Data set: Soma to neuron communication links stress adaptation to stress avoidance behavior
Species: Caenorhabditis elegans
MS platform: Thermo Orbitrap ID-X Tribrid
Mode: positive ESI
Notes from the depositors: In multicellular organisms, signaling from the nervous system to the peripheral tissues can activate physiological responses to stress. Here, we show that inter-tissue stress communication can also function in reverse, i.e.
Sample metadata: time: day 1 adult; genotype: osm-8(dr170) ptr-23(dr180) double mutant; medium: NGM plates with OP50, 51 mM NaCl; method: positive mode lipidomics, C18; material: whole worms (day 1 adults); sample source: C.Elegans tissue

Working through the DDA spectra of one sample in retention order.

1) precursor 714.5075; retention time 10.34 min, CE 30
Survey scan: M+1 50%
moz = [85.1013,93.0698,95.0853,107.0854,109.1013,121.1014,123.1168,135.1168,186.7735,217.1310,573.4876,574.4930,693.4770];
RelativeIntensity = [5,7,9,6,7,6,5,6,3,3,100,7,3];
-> phosphatidylethanolamine; PE 34:3; C39H72NO8P; [M+H]+.
Peak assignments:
- m/z 85.1013 C6H13+
- m/z 93.0698 C7H9+
- m/z 95.0853 C7H11+
- m/z 107.0854 C8H11+
- m/z 109.1013 C8H13+
- m/z 121.1014 C9H13+
- m/z 123.1168 C9H15+
- m/z 135.1168 C10H15+
- m/z 573.4876 C37H65O4+

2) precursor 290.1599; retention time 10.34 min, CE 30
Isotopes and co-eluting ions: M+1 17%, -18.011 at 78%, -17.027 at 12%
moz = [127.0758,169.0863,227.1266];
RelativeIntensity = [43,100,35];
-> Composition C13H24NO6+; not identified further.
Peak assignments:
- m/z 127.0758 C7H11O2+
- m/z 169.0863 C9H13O3+
- m/z 227.1266 C12H19O4+

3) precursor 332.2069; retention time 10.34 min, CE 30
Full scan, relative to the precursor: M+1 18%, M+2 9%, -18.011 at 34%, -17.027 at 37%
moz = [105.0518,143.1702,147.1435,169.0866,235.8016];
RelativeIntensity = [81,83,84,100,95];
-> No annotation.

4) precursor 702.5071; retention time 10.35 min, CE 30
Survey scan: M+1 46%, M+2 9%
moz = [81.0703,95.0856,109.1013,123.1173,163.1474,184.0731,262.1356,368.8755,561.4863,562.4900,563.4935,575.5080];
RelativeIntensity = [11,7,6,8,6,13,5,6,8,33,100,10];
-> Composition C38H73NO8P+; not identified further. Class: Glycerophospholipids.
Peak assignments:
- m/z 81.0703 C6H9+
- m/z 95.0856 C7H11+
- m/z 109.1013 C8H13+
- m/z 123.1173 C9H15+
- m/z 163.1474 C12H19+
- m/z 184.0731 C5H15NO4P+
- m/z 561.4863 C36H65O4+

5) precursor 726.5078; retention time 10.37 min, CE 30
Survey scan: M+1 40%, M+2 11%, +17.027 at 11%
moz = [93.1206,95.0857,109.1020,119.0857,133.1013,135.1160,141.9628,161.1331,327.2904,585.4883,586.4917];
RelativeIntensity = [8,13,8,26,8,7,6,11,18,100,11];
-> [M+H]+ of PE 35:4, C40H72NO8P (rule-based lipid annotation). Only the total of carbons and double bonds is known.
Peak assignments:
- m/z 95.0857 C7H11+
- m/z 109.1020 C8H13+
- m/z 119.0857 C9H11+
- m/z 133.1013 C10H13+
- m/z 135.1160 C10H15+
- m/z 161.1331 C12H17+
- m/z 585.4883 C38H65O4+

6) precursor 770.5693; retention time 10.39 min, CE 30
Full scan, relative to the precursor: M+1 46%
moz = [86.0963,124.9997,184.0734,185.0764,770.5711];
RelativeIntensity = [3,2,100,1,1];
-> C43H81NO8P+; most likely C43H80NO8P as [M+H]+. No structure assigned. Class: Glycerophospholipids.
Peak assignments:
- m/z 184.0734 C5H15NO4P+
- m/z 770.5711 C43H81NO8P+ (precursor)

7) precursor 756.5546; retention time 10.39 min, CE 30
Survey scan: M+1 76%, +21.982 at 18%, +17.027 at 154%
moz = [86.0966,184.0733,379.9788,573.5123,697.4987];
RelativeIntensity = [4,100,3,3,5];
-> [M+H]+ of PC 34:3, C42H78NO8P (rule-based lipid annotation).
Peak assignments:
- m/z 184.0733 C5H15NO4P+

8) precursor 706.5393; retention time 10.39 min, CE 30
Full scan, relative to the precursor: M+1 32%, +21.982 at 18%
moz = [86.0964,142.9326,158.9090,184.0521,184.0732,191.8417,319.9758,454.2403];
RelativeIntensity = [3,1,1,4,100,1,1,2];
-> [M+H]+ of PC 30:0, C38H76NO8P (rule-based lipid annotation).
Peak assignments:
- m/z 184.0732 C5H15NO4P+
